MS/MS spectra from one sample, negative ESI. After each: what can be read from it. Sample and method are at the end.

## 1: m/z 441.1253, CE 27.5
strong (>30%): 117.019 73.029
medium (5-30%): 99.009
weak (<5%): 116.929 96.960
C16H25O14-; most likely C16H26O14 as [M-H]-. No structure assigned. (p = 0.95).
Annotated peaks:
  m/z 73.029 C3H5O2-
  m/z 99.009 C4H3O3-
  m/z 117.019 C4H5O4-
Possible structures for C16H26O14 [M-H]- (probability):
  6% O=C(O)CCC(=O)OC1(C2(CO)OC(CO)C(O)C2O)OC(CO)C(O)C(O)C1O
  4% O=C(O)CCC(=O)OCC1OC(OC2(CO)OC(CO)C(O)C2O)C(O)C(O)C1O
  90% none of these

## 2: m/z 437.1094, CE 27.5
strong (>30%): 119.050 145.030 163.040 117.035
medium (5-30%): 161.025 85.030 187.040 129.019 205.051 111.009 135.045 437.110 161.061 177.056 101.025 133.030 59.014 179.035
C20H21O11-; most likely C20H22O11 as [M-H]-. No structure assigned. (p = 0.98).
Annotated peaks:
  m/z 59.014 C2H3O2-
  m/z 85.030 C4H5O2-
  m/z 101.025 C4H5O3-
  m/z 111.009 C5H3O3-
  m/z 117.035 C8H5O-
  m/z 119.050 C8H7O-
  m/z 129.019 C5H5O4-
  m/z 133.030 C8H5O2-
  m/z 135.045 C8H7O2-
  m/z 145.030 C9H5O2-
  m/z 161.025 C9H5O3-
  m/z 161.061 C10H9O2-
  m/z 163.040 C9H7O3-
  m/z 177.056 C10H9O3-
  m/z 179.035 C9H7O4-
  m/z 187.040 C11H7O3-
  m/z 205.051 C11H9O4-
  m/z 437.110 C20H21O11- precursor

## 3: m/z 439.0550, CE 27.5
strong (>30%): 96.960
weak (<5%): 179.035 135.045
Formula only (level 4): C15H20O13S, [M-H]-.
Annotated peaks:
  m/z 96.960 HO4S-
  m/z 179.035 C9H7O4-

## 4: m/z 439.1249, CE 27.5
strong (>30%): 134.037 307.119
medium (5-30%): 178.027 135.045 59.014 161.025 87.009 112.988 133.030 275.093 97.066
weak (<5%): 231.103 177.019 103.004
C20H23O11-; most likely C20H24O11 as [M-H]-. No structure assigned. (p = 0.96).
Annotated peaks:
  m/z 59.014 C2H3O2-
  m/z 87.009 C3H3O3-
  m/z 97.066 C6H9O-
  m/z 112.988 C4HO4-
  m/z 133.030 C8H5O2-
  m/z 134.037 C8H6O2-•
  m/z 135.045 C8H7O2-
  m/z 161.025 C9H5O3-
  m/z 178.027 C9H6O4-•
  m/z 231.103 C14H15O3-
  m/z 275.093 C15H15O5-
  m/z 307.119 C16H19O6-

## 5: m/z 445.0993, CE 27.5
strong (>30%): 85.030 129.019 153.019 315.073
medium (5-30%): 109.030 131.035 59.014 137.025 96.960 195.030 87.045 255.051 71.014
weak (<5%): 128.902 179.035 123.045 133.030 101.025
Composition C18H21O13-; not identified further. (p = 0.97).
Annotated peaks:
  m/z 59.014 C2H3O2-
  m/z 71.014 C3H3O2-
  m/z 85.030 C4H5O2-
  m/z 87.045 C4H7O2-
  m/z 109.030 C6H5O2-
  m/z 129.019 C5H5O4-
  m/z 131.035 C5H7O4-
  m/z 137.025 C7H5O3-
  m/z 153.019 C7H5O4-
  m/z 179.035 C9H7O4-
  m/z 195.030 C9H7O5-
  m/z 255.051 C11H11O7-
  m/z 315.073 C13H15O9-

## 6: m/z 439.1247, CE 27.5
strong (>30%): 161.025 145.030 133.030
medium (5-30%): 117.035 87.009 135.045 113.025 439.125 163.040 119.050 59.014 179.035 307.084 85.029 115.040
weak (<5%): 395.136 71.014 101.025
C20H23O11-; most likely C20H24O11 as [M-H]-. No structure assigned. (p = 0.85).
Annotated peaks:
  m/z 59.014 C2H3O2-
  m/z 71.014 C3H3O2-
  m/z 85.029 C4H5O2-
  m/z 87.009 C3H3O3-
  m/z 101.025 C4H5O3-
  m/z 113.025 C5H5O3-
  m/z 115.040 C5H7O3-
  m/z 117.035 C8H5O-
  m/z 119.050 C8H7O-
  m/z 133.030 C8H5O2-
  m/z 135.045 C8H7O2-
  m/z 145.030 C9H5O2-
  m/z 161.025 C9H5O3-
  m/z 163.040 C9H7O3-
  m/z 179.035 C9H7O4-
  m/z 395.136 C19H23O9- loss of CO2
  m/z 439.125 C20H23O11- precursor

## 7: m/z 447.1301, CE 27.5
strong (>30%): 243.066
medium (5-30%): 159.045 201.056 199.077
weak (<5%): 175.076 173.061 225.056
C22H23O10-; most likely C22H24O10 as [M-H]-. No structure assigned. Likely class: Stilbenes. (p = 0.99).
Annotated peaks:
  m/z 159.045 C10H7O2-
  m/z 173.061 C11H9O2-
  m/z 175.076 C11H11O2-
  m/z 199.077 C13H11O2-
  m/z 201.056 C12H9O3-
  m/z 225.056 C14H9O3-
  m/z 243.066 C14H11O4-

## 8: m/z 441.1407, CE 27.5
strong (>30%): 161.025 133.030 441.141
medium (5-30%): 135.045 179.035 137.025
C20H25O11-; most likely C20H26O11 as [M-H]-. No structure assigned. Likely class: Fatty Acyls. (p = 0.98).
Annotated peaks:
  m/z 133.030 C8H5O2-
  m/z 135.045 C8H7O2-
  m/z 137.025 C7H5O3-
  m/z 161.025 C9H5O3-
  m/z 179.035 C9H7O4-
  m/z 441.141 C20H25O11- precursor

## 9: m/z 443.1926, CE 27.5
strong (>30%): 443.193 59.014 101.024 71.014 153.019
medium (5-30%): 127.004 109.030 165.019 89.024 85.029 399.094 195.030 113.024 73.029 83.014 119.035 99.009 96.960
C21H31O10-; most likely C21H32O10 as [M-H]-. No structure assigned. Likely class: Prenol lipids. (p = 0.92).
Annotated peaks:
  m/z 59.014 C2H3O2-
  m/z 71.014 C3H3O2-
  m/z 73.029 C3H5O2-
  m/z 83.014 C4H3O2-
  m/z 85.029 C4H5O2-
  m/z 89.024 C3H5O3-
  m/z 99.009 C4H3O3-
  m/z 101.024 C4H5O3-
  m/z 109.030 C6H5O2-
  m/z 113.024 C5H5O3-
  m/z 119.035 C4H7O4-
  m/z 127.004 C5H3O4-
  m/z 153.019 C7H5O4-
  m/z 165.019 C8H5O4-
  m/z 195.030 C9H7O5-
  m/z 443.193 C21H31O10- precursor
Possible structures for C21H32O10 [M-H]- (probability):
  15% dihydrophaseic acid 4-O-glucoside, CC(C=CC1(O)C2(C)COC1(C)CC(OC1OC(CO)C(O)C(O)C1O)C2)=CC(=O)O
  85% none of these

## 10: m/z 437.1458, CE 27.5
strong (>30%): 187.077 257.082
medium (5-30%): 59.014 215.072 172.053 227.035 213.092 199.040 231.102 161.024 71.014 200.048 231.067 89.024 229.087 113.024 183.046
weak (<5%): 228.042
C21H25O10-; most likely C21H26O10 as [M-H]-. No structure assigned. (p = 0.99).
Annotated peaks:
  m/z 59.014 C2H3O2-
  m/z 71.014 C3H3O2-
  m/z 89.024 C3H5O3-
  m/z 113.024 C5H5O3-
  m/z 161.024 C9H5O3-
  m/z 172.053 C11H8O2-•
  m/z 183.046 C12H7O2-
  m/z 187.077 C12H11O2-
  m/z 199.040 C12H7O3-
  m/z 213.092 C14H13O2-
  m/z 215.072 C13H11O3-
  m/z 227.035 C13H7O4-
  m/z 229.087 C14H13O3-
  m/z 231.067 C13H11O4-
  m/z 231.102 C14H15O3-
  m/z 257.082 C15H13O4-

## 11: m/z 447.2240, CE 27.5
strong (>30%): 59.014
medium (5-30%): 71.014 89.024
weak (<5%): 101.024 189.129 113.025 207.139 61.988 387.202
Composition C21H35O10-; not identified further. Likely class: Prenol lipids. (p = 1.00).
Annotated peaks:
  m/z 59.014 C2H3O2-
  m/z 71.014 C3H3O2-
  m/z 89.024 C3H5O3-
  m/z 101.024 C4H5O3-

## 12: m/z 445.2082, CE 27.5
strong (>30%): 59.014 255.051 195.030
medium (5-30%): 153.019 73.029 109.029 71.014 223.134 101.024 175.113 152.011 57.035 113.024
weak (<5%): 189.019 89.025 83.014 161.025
Composition C21H33O10-; not identified further. (p = 0.99).
Annotated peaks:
  m/z 57.035 C3H5O-
  m/z 59.014 C2H3O2-
  m/z 71.014 C3H3O2-
  m/z 73.029 C3H5O2-
  m/z 101.024 C4H5O3-
  m/z 109.029 C6H5O2-
  m/z 113.024 C5H5O3-
  m/z 153.019 C7H5O4-
  m/z 175.113 C12H15O-
  m/z 195.030 C9H7O5-
  m/z 223.134 C13H19O3-
  m/z 255.051 C11H11O7-

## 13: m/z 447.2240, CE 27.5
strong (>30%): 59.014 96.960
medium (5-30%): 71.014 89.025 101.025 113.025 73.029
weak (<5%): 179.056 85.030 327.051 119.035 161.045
C21H35O10-; most likely C21H36O10 as [M-H]-. No structure assigned. (p = 0.96).
Annotated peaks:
  m/z 59.014 C2H3O2-
  m/z 71.014 C3H3O2-
  m/z 73.029 C3H5O2-
  m/z 85.030 C4H5O2-
  m/z 89.025 C3H5O3-
  m/z 101.025 C4H5O3-
  m/z 113.025 C5H5O3-
  m/z 179.056 C6H11O6-

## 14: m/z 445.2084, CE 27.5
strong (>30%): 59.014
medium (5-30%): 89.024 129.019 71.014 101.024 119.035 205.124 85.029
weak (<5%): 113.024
Composition C21H33O10-; not identified further. Likely class: Fatty Acyls. (p = 1.00).
Annotated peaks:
  m/z 59.014 C2H3O2-
  m/z 71.014 C3H3O2-
  m/z 85.029 C4H5O2-
  m/z 89.024 C3H5O3-
  m/z 101.024 C4H5O3-
  m/z 113.024 C5H5O3-
  m/z 119.035 C4H7O4-
  m/z 129.019 C5H5O4-
  m/z 205.124 C13H17O2-

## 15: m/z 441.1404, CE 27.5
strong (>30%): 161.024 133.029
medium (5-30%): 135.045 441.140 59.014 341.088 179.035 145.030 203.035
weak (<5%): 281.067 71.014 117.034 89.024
C20H25O11-; most likely C20H26O11 as [M-H]-. No structure assigned. Likely class: Fatty Acyls. (p = 0.99).
Annotated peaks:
  m/z 59.014 C2H3O2-
  m/z 133.029 C8H5O2-
  m/z 135.045 C8H7O2-
  m/z 145.030 C9H5O2-
  m/z 161.024 C9H5O3-
  m/z 179.035 C9H7O4-
  m/z 203.035 C11H7O4-
  m/z 341.088 C15H17O9-
  m/z 441.140 C20H25O11- precursor

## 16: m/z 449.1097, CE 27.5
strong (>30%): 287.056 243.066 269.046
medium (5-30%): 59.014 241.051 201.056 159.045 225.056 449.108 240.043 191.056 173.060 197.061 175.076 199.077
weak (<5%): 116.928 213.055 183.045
C21H21O11-; most likely C21H22O11 as [M-H]-. No structure assigned. (p = 0.98).
Annotated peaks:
  m/z 59.014 C2H3O2-
  m/z 159.045 C10H7O2-
  m/z 173.060 C11H9O2-
  m/z 175.076 C11H11O2-
  m/z 183.045 C12H7O2-
  m/z 191.056 C7H11O6-
  m/z 197.061 C13H9O2-
  m/z 199.077 C13H11O2-
  m/z 201.056 C12H9O3-
  m/z 213.055 C13H9O3-
  m/z 225.056 C14H9O3-
  m/z 241.051 C14H9O4-
  m/z 243.066 C14H11O4-
  m/z 269.046 C15H9O5-
  m/z 287.056 C15H11O6-
  m/z 449.108 C21H21O11- precursor

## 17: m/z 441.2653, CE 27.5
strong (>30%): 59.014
No annotation.

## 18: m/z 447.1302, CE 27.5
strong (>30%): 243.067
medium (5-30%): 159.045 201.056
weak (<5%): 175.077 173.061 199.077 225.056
C22H23O10-; most likely C22H24O10 as [M-H]-. No structure assigned. Likely class: Stilbenes. (p = 0.99).
Annotated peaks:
  m/z 159.045 C10H7O2-
  m/z 173.061 C11H9O2-
  m/z 175.077 C11H11O2-
  m/z 199.077 C13H11O2-
  m/z 201.056 C12H9O3-
  m/z 243.067 C14H11O4-

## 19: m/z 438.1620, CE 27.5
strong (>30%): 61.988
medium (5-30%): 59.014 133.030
Unassigned.

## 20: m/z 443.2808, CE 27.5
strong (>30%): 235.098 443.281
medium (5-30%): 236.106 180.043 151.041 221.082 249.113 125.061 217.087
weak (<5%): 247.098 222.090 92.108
C27H39O5-; most likely C27H40O5 as [M-H]-. No structure assigned. (p = 0.99).
Annotated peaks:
  m/z 125.061 C7H9O2-
  m/z 151.041 C8H7O3-
  m/z 180.043 C9H8O4-•
  m/z 217.087 C13H13O3-
  m/z 221.082 C12H13O4-
  m/z 235.098 C13H15O4-
  m/z 236.106 C13H16O4-•
  m/z 247.098 C14H15O4-
  m/z 249.113 C14H17O4-
  m/z 443.281 C27H39O5- precursor
Possible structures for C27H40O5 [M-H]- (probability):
  7% CCC(C)C(=O)C1=C(O)C(C)=C2OC(C(C)(O)CCC=C(C)C)CC2(CC=C(C)C)C1=O
  4% C=C(C)C1CCC(C)(O)C1CC1=C(O)C(C)(CC=C(C)C)C(=O)C(C(=O)C(C)CC)=C1O
  89% none of these

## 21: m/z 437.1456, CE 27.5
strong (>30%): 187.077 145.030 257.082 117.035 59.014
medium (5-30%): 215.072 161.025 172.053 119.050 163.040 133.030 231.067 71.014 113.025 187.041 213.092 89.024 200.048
C21H25O10-; most likely C21H26O10 as [M-H]-. No structure assigned. (p = 0.98).
Annotated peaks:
  m/z 59.014 C2H3O2-
  m/z 71.014 C3H3O2-
  m/z 89.024 C3H5O3-
  m/z 113.025 C5H5O3-
  m/z 117.035 C8H5O-
  m/z 119.050 C8H7O-
  m/z 133.030 C8H5O2-
  m/z 145.030 C9H5O2-
  m/z 161.025 C9H5O3-
  m/z 163.040 C9H7O3-
  m/z 172.053 C11H8O2-•
  m/z 187.041 C11H7O3-
  m/z 187.077 C12H11O2-
  m/z 200.048 C12H8O3-•
  m/z 213.092 C14H13O2-
  m/z 215.072 C13H11O3-
  m/z 231.067 C13H11O4-
  m/z 257.082 C15H13O4-

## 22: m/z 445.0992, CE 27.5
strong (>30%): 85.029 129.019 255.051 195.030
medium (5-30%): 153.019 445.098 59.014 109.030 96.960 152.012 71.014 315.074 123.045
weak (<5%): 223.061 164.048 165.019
Composition C18H21O13-; not identified further. (p = 0.97).
Annotated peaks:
  m/z 59.014 C2H3O2-
  m/z 71.014 C3H3O2-
  m/z 85.029 C4H5O2-
  m/z 109.030 C6H5O2-
  m/z 123.045 C7H7O2-
  m/z 129.019 C5H5O4-
  m/z 152.012 C7H4O4-•
  m/z 153.019 C7H5O4-
  m/z 195.030 C9H7O5-
  m/z 255.051 C11H11O7-
  m/z 445.098 C18H21O13- precursor

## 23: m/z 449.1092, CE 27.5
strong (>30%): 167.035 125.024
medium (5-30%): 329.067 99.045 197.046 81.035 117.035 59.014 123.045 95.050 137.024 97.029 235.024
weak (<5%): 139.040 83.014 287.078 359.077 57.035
Level 3: related to the [M-H]- ion of Nothofagin, O=C(CCc1ccc(O)cc1)c1c(O)cc(O)c(C2OC(CO)C(O)C(O)C2O)c1O, with +O -H2 (+13.9793 Da). 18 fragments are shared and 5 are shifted. That gives C21H22O11 ([M-H]-). The link is tentative.
Annotated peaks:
  m/z 57.035 C3H5O-
  m/z 59.014 C2H3O2-
  m/z 81.035 C5H5O-
  m/z 83.014 C4H3O2-
  m/z 95.050 C6H7O-
  m/z 97.029 C5H5O2-
  m/z 99.045 C5H7O2-
  m/z 123.045 C7H7O2-
  m/z 125.024 C6H5O3-
  m/z 137.024 C7H5O3-
  m/z 139.040 C7H7O3-
  m/z 167.035 C8H7O4-
  m/z 197.046 C9H9O5-
  m/z 235.024 C11H7O6-
  m/z 329.067 C17H13O7-

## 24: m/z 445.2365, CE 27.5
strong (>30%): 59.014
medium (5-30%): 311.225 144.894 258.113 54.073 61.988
No annotation.

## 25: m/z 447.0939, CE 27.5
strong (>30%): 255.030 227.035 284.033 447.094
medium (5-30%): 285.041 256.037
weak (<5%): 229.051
Putatively Kaempferol-3-O-glucoside (C21H20O11, [M-H]-): O=c1c(OC2OC(CO)C(O)C(O)C2O)c(-c2ccc(O)cc2)oc2cc(O)cc(O)c12 A positional isomer or stereoisomer could give the same spectrum. Belongs to Phenylpropanoids and polyketides > Flavonoids.
Annotated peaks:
  m/z 227.035 C13H7O4-
  m/z 229.051 C13H9O4-
  m/z 284.033 C15H8O6-•
  m/z 285.041 C15H9O6-
  m/z 447.094 C21H19O11- precursor

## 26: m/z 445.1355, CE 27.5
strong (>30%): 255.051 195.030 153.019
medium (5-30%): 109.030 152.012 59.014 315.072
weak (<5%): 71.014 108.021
C19H25O12-; most likely C19H26O12 as [M-H]-. No structure assigned. (p = 0.88).
Annotated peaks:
  m/z 59.014 C2H3O2-
  m/z 109.030 C6H5O2-
  m/z 152.012 C7H4O4-•
  m/z 153.019 C7H5O4-
  m/z 195.030 C9H7O5-
  m/z 255.051 C11H11O7-
  m/z 315.072 C13H15O9-

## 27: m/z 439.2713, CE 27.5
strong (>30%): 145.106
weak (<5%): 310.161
No confident match or formula.

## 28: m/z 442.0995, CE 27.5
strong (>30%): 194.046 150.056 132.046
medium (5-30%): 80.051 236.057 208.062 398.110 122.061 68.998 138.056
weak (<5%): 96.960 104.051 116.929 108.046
C18H20NO12-; most likely C18H21NO12 as [M-H]-. No structure assigned. (p = 0.99).
Annotated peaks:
  m/z 68.998 C3HO2-
  m/z 80.051 C5H6N-
  m/z 122.061 C7H8NO-
  m/z 132.046 C8H6NO-
  m/z 138.056 C7H8NO2-
  m/z 150.056 C8H8NO2-
  m/z 194.046 C9H8NO4-
  m/z 208.062 C10H10NO4-
  m/z 236.057 C11H10NO5-
  m/z 398.110 C17H20NO10- loss of CO2
Possible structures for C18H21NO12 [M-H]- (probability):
  23% O=C(O)CC(=O)OCC1OC(Oc2cc3c(cc2O)NC(C(=O)O)C3)C(O)C(O)C1O
  18% O=C(O)CC(=O)OCC1OC(OC2=CC=CC3C2NC(=O)C3C(=O)O)C(O)C(O)C1O (in silico)
  59% none of these

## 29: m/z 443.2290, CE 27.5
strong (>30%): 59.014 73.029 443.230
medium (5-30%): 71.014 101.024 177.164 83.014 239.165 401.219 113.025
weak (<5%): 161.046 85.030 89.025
C22H35O9-; most likely C22H36O9 as [M-H]-. No structure assigned. (p = 0.98).
Annotated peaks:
  m/z 59.014 C2H3O2-
  m/z 71.014 C3H3O2-
  m/z 73.029 C3H5O2-
  m/z 83.014 C4H3O2-
  m/z 101.024 C4H5O3-
  m/z 113.025 C5H5O3-
  m/z 177.164 C13H21-
  m/z 239.165 C14H23O3-
  m/z 401.219 C20H33O8- loss of C2H2O
  m/z 443.230 C22H35O9- precursor

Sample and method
Organism listed for the study: Alsophila spinulosa
Acquired on: Q Exactive
Study: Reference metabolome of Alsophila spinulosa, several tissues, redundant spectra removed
